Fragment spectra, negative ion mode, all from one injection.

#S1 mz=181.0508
44.9983/4 [CHO2- (loss of C8H8O2)] 55.0190/3 57.0348/4 59.0139/78 [C2H3O2- (loss of C7H6O2)] 71.0139/68 [C3H3O2- (loss of C6H6O2)] 72.9930/2 73.0296/16 [C3H5O2- (loss of C6H4O2)] 79.0189/8 [C5H3O- (loss of C4H6O3)] 83.0139/4 85.0295/20 [C4H5O2- (loss of C5H4O2)] 87.0088/5 [C3H3O3- (loss of C6H6O)] 89.0245/92 [C3H5O3- (loss of C6H4O)] 95.0503/4 97.0294/6 [C5H5O2- (loss of C4H4O2)] 101.0245/100 [C4H5O3- (loss of C5H4O)] 103.0402/3 113.0248/11 [C5H5O3- (loss of C4H4O)] 115.0401/3 119.0349/24 131.0351/10 [C5H7O4- (loss of C4H2)] 137.0609/9 [C8H9O2- (loss of CO2)] 139.0395/6 [C7H7O3- (loss of C2H2O)] 139.0599/3 143.0353/3 149.0455/6 161.0458/3 163.0614/35 179.0561/3
Result: Ion formula C9H9O4-; adduct and structure open.

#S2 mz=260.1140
84.0454/15 [C4H6NO- (loss of C7H12O5)] 99.0451/13 [C5H7O2- (loss of C6H11NO4)] 129.0557/29 [C6H9O3- (loss of C5H9NO3)] 130.0510/74 [C5H8NO3- (loss of C6H10O3)] 148.0615/40 [C5H10NO4- (loss of C6H8O2)] 202.0788/7 260.1136/100 [C11H18NO6- precursor]
Result: Ion formula C11H18NO6-; adduct and structure open.

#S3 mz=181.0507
44.9981/4 [CHO2- (loss of C8H8O2)] 55.0190/4 57.0346/4 [C3H5O- (loss of C6H4O3)] 59.0139/78 [C2H3O2- (loss of C7H6O2)] 71.0139/69 [C3H3O2- (loss of C6H6O2)] 73.0296/16 [C3H5O2- (loss of C6H4O2)] 79.0188/13 [C5H3O- (loss of C4H6O3)] 83.0138/4 85.0294/17 [C4H5O2- (loss of C5H4O2)] 87.0085/3 89.0244/88 [C3H5O3- (loss of C6H4O)] 95.0501/7 [C6H7O- (loss of C3H2O3)] 97.0295/9 [C5H5O2- (loss of C4H4O2)] 99.0086/4 101.0244/100 [C4H5O3- (loss of C5H4O)] 113.0245/11 [C5H5O3- (loss of C4H4O)] 115.0400/6 [C5H7O3- (loss of C4H2O)] 119.0350/23 131.0347/9 [C5H7O4- (loss of C4H2)] 137.0606/19 [C8H9O2- (loss of CO2)] 139.0403/15 [C7H7O3- (loss of C2H2O)] 149.0456/6 163.0611/36 179.0558/3
Result: Ion formula C9H9O4-; adduct and structure open.

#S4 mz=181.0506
44.9982/8 [CHO2- (loss of C8H8O2)] 55.0190/14 [C3H3O- (loss of C6H6O3)] 57.0346/12 [C3H5O- (loss of C6H4O3)] 58.0060/3 59.0139/100 [C2H3O2- (loss of C7H6O2)] 69.0347/3 71.0139/95 [C3H3O2- (loss of C6H6O2)] 73.0296/17 [C3H5O2- (loss of C6H4O2)] 79.0189/24 [C5H3O- (loss of C4H6O3)] 80.9652/5 83.0137/10 [C4H3O2- (loss of C5H6O2)] 85.0295/18 [C4H5O2- (loss of C5H4O2)] 89.0244/51 [C3H5O3- (loss of C6H4O)] 95.0503/7 [C6H7O- (loss of C3H2O3)] 97.0295/6 [C5H5O2- (loss of C4H4O2)] 99.0085/3 101.0245/64 [C4H5O3- (loss of C5H4O)] 113.0244/7 [C5H5O3- (loss of C4H4O)] 119.0352/9 131.0350/4 137.0607/12 [C8H9O2- (loss of CO2)] 139.0401/11 [C7H7O3- (loss of C2H2O)] 163.0611/14 181.0509/9 [C9H9O4- precursor]
Result: Ion formula C9H9O4-; adduct and structure open.

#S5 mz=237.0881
120.0455/22 [C7H6NO- (loss of C4H7NO3)] 147.0564/24 [C8H7N2O- (loss of C3H6O3)] 149.0720/14 [C8H9N2O- (loss of C3H4O3)] 175.0513/100 [C9H7N2O2- (loss of C2H6O2)] 175.0854/8 193.0618/82 [C9H9N2O3- (loss of C2H4O)] 202.0788/15 237.0880/58 [C11H13N2O4- precursor]
Result: Ion formula C11H13N2O4-; adduct and structure open.

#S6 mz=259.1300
100.0403/14 [C4H6NO2- (loss of C7H13NO3)] 114.0924/10 [C6H12NO- (loss of C5H7NO4)] 116.0716/17 [C5H10NO2- (loss of C6H9NO3)] 130.0507/4 158.0822/100 [C7H12NO3- (loss of C4H7NO2)] 202.0788/9 259.1298/48 [C11H19N2O5- precursor]
Result: Likely formula C11H20N2O5 ([M-H]-, ion C11H19N2O5-). Likely class: Carboxylic acids and derivatives.

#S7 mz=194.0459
66.0350/48 [C4H4N- (loss of C5H4O4)] 150.0561/76 [C8H8NO2- (loss of CO2)] 152.0354/43 [C7H6NO3- (loss of C2H2O)] 194.0459/100 [C9H8NO4- precursor]
Result: Likely formula C9H9NO4 ([M-H]-, ion C9H8NO4-).
Structure candidates for C9H9NO4 [M-H]-, most likely first: 4-acetamidosalicylic acid, CC(=O)Nc1ccc(C(=O)O)c(O)c1: 0.10 | N-Acetyl Mesalazine, CC(=O)Nc1ccc(O)c(C(=O)O)c1: 0.07 | NC(C(=O)O)c1ccc(C(=O)O)cc1: 0.04 | O=C(O)CNc1ccccc1C(=O)O: 0.03 | other: 0.76

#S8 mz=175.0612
72.0091/7 85.0659/13 [C5H9O- (loss of C2H2O4)] 113.0609/14 [C6H9O2- (loss of CH2O3)] 115.0401/34 [C5H7O3- (loss of C2H4O2)] 175.0614/100 [C7H11O5- precursor]
Result: Ion formula C7H11O5-; adduct and structure open. Likely class: Fatty Acyls.

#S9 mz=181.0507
44.9982/5 [CHO2- (loss of C8H8O2)] 55.0190/4 57.0345/6 [C3H5O- (loss of C6H4O3)] 59.0139/72 [C2H3O2- (loss of C7H6O2)] 71.0138/67 [C3H3O2- (loss of C6H6O2)] 73.0295/17 [C3H5O2- (loss of C6H4O2)] 79.0189/18 [C5H3O- (loss of C4H6O3)] 83.0137/5 [C4H3O2- (loss of C5H6O2)] 85.0295/19 [C4H5O2- (loss of C5H4O2)] 87.0086/3 89.0244/91 [C3H5O3- (loss of C6H4O)] 95.0503/5 [C6H7O- (loss of C3H2O3)] 97.0293/7 [C5H5O2- (loss of C4H4O2)] 99.0085/3 101.0244/100 [C4H5O3- (loss of C5H4O)] 103.0404/3 113.0245/11 [C5H5O3- (loss of C4H4O)] 115.0398/6 [C5H7O3- (loss of C4H2O)] 119.0349/22 131.0350/10 [C5H7O4- (loss of C4H2)] 137.0608/22 [C8H9O2- (loss of CO2)] 139.0400/14 [C7H7O3- (loss of C2H2O)] 139.0592/5 149.0456/7 163.0610/40 179.0555/4
Result: Ion formula C9H9O4-; adduct and structure open.

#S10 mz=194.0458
59.0139/1 66.0350/1 108.0456/100 [C6H6NO- (loss of C3H2O3)] 150.0562/3 152.0355/24 [C7H6NO3- (loss of C2H2O)] 194.0459/24 [C9H8NO4- precursor]
Result: Ion formula C9H8NO4-; adduct and structure open. Likely class: Benzene and substituted derivatives.

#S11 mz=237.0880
120.0455/80 [C7H6NO- (loss of C4H7NO3)] 147.0564/18 [C8H7N2O- (loss of C3H6O3)] 149.0721/13 [C8H9N2O- (loss of C3H4O3)] 175.0513/100 [C9H7N2O2- (loss of C2H6O2)] 175.0867/14 [C10H11N2O- (loss of CH2O3)] 193.0619/43 [C9H9N2O3- (loss of C2H4O)] 202.0788/13 237.0880/10 [C11H13N2O4- precursor]
Result: Ion formula C11H13N2O4-; adduct and structure open.

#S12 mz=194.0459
108.0456/59 [C6H6NO- (loss of C3H2O3)] 150.0561/21 [C8H8NO2- (loss of CO2)] 152.0354/40 [C7H6NO3- (loss of C2H2O)] 194.0459/100 [C9H8NO4- precursor]
Result: Likely formula C9H9NO4 ([M-H]-, ion C9H8NO4-). Likely class: Benzene and substituted derivatives.

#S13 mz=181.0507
44.9982/4 55.0189/3 57.0346/8 [C3H5O- (loss of C6H4O3)] 59.0139/74 [C2H3O2- (loss of C7H6O2)] 71.0139/67 [C3H3O2- (loss of C6H6O2)] 73.0294/16 [C3H5O2- (loss of C6H4O2)] 79.0189/39 [C5H3O- (loss of C4H6O3)] 83.0138/4 [C4H3O2- (loss of C5H6O2)] 85.0295/20 [C4H5O2- (loss of C5H4O2)] 87.0088/3 89.0245/93 [C3H5O3- (loss of C6H4O)] 95.0501/11 [C6H7O- (loss of C3H2O3)] 97.0295/13 [C5H5O2- (loss of C4H4O2)] 101.0245/100 [C4H5O3- (loss of C5H4O)] 113.0247/9 [C5H5O3- (loss of C4H4O)] 115.0403/7 [C5H7O3- (loss of C4H2O)] 119.0351/21 131.0351/9 [C5H7O4- (loss of C4H2)] 137.0609/44 [C8H9O2- (loss of CO2)] 139.0400/32 [C7H7O3- (loss of C2H2O)] 143.0348/2 149.0456/5 161.0453/4 163.0612/41 179.0563/3 181.0509/46 [C9H9O4- precursor]
Result: Ion formula C9H9O4-; adduct and structure open.

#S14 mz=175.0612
72.9931/8 [C2HO3- (loss of C5H10O2)] 85.0659/14 [C5H9O- (loss of C2H2O4)] 113.0608/16 [C6H9O2- (loss of CH2O3)] 115.0401/30 [C5H7O3- (loss of C2H4O2)] 157.0505/7 [C7H9O4- (loss of H2O)] 175.0620/100 [C7H11O5- precursor]
Result: Ion formula C7H11O5-; adduct and structure open. Likely class: Fatty Acyls.

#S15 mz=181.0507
44.9983/5 [CHO2- (loss of C8H8O2)] 55.0190/3 57.0348/5 [C3H5O- (loss of C6H4O3)] 59.0140/78 [C2H3O2- (loss of C7H6O2)] 71.0140/77 [C3H3O2- (loss of C6H6O2)] 72.9931/3 73.0296/20 [C3H5O2- (loss of C6H4O2)] 79.0192/11 [C5H3O- (loss of C4H6O3)] 83.0139/6 [C4H3O2- (loss of C5H6O2)] 85.0296/16 [C4H5O2- (loss of C5H4O2)] 87.0089/4 89.0245/96 [C3H5O3- (loss of C6H4O)] 95.0504/4 97.0296/7 [C5H5O2- (loss of C4H4O2)] 101.0246/100 [C4H5O3- (loss of C5H4O)] 103.0403/3 113.0246/11 [C5H5O3- (loss of C4H4O)] 115.0404/6 [C5H7O3- (loss of C4H2O)] 119.0351/25 131.0353/9 [C5H7O4- (loss of C4H2)] 137.0611/16 [C8H9O2- (loss of CO2)] 139.0401/10 [C7H7O3- (loss of C2H2O)] 139.0598/4 143.0352/3 149.0455/7 163.0615/45 179.0560/4
Result: Ion formula C9H9O4-; adduct and structure open.

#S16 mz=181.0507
44.9981/5 [CHO2- (loss of C8H8O2)] 55.0189/3 57.0346/7 [C3H5O- (loss of C6H4O3)] 59.0139/79 [C2H3O2- (loss of C7H6O2)] 71.0138/75 [C3H3O2- (loss of C6H6O2)] 73.0295/19 [C3H5O2- (loss of C6H4O2)] 79.0189/26 [C5H3O- (loss of C4H6O3)] 83.0138/6 [C4H3O2- (loss of C5H6O2)] 85.0293/21 [C4H5O2- (loss of C5H4O2)] 87.0087/4 89.0243/99 [C3H5O3- (loss of C6H4O)] 95.0503/8 [C6H7O- (loss of C3H2O3)] 97.0296/8 [C5H5O2- (loss of C4H4O2)] 101.0244/100 [C4H5O3- (loss of C5H4O)] 113.0242/11 [C5H5O3- (loss of C4H4O)] 115.0404/3 119.0350/22 131.0349/9 [C5H7O4- (loss of C4H2)] 137.0607/33 [C8H9O2- (loss of CO2)] 139.0399/20 [C7H7O3- (loss of C2H2O)] 143.0347/4 [C6H7O4- (loss of C3H2)] 149.0454/7 161.0457/3 163.0611/45 179.0565/4 181.0513/34 [C9H9O4- precursor]
Result: Ion formula C9H9O4-; adduct and structure open.

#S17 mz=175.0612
59.0140/1 [C2H3O2- acetate or sugar cross-ring ion] 72.0090/1 85.0659/12 [C5H9O- (loss of C2H2O4)] 113.0609/12 [C6H9O2- (loss of CH2O3)] 115.0402/32 [C5H7O3- from *C(O)(C(=O)O)C(C)C] 129.0554/1 [C6H9O3- (loss of CH2O2)] 131.0715/3 [C6H11O3- (loss of CO2)] 157.0508/5 [C7H9O4- (loss of H2O)] 175.0613/100 [C7H11O5- precursor]
Result: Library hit: 2-Isopropylmalic acid; C7H12O5; [M-H]-; CC(C)C(O)(CC(=O)O)C(=O)O. Compound class: Fatty Acyls.

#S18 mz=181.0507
44.9982/4 [CHO2- (loss of C8H8O2)] 57.0346/11 [C3H5O- (loss of C6H4O3)] 59.0139/78 [C2H3O2- (loss of C7H6O2)] 71.0139/71 [C3H3O2- (loss of C6H6O2)] 73.0295/17 [C3H5O2- (loss of C6H4O2)] 79.0190/62 [C5H3O- (loss of C4H6O3)] 83.0138/6 [C4H3O2- (loss of C5H6O2)] 85.0296/18 [C4H5O2- (loss of C5H4O2)] 87.0088/4 [C3H3O3- (loss of C6H6O)] 89.0245/98 [C3H5O3- (loss of C6H4O)] 95.0503/22 [C6H7O- (loss of C3H2O3)] 97.0296/18 [C5H5O2- (loss of C4H4O2)] 99.0090/3 101.0245/100 [C4H5O3- (loss of C5H4O)] 113.0245/11 [C5H5O3- (loss of C4H4O)] 115.0402/5 [C5H7O3- (loss of C4H2O)] 119.0350/22 131.0350/9 [C5H7O4- (loss of C4H2)] 137.0609/78 [C8H9O2- (loss of CO2)] 139.0402/51 [C7H7O3- (loss of C2H2O)] 149.0455/8 163.0612/36 179.0553/4 181.0505/77 [C9H9O4- precursor]
Result: Ion formula C9H9O4-; adduct and structure open.

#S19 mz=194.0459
66.0349/62 [C4H4N- (loss of C5H4O4)] 108.0455/25 [C6H6NO- (loss of C3H2O3)] 150.0561/100 [C8H8NO2- (loss of CO2)] 194.0458/55 [C9H8NO4- precursor]
Result: Likely formula C9H9NO4 ([M-H]-, ion C9H8NO4-).
Structure candidates for C9H9NO4 [M-H]-, most likely first: N-Acetyl Mesalazine, CC(=O)Nc1ccc(O)c(C(=O)O)c1: 0.08 | 4-acetamidosalicylic acid, CC(=O)Nc1ccc(C(=O)O)c(O)c1: 0.08 | other: 0.84

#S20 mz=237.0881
120.0456/21 [C7H6NO- (loss of C4H7NO3)] 147.0565/24 [C8H7N2O- (loss of C3H6O3)] 149.0721/14 [C8H9N2O- (loss of C3H4O3)] 175.0514/100 [C9H7N2O2- (loss of C2H6O2)] 175.0856/9 193.0620/83 [C9H9N2O3- (loss of C2H4O)] 237.0882/51 [C11H13N2O4- precursor]
Result: Ion formula C11H13N2O4-; adduct and structure open.
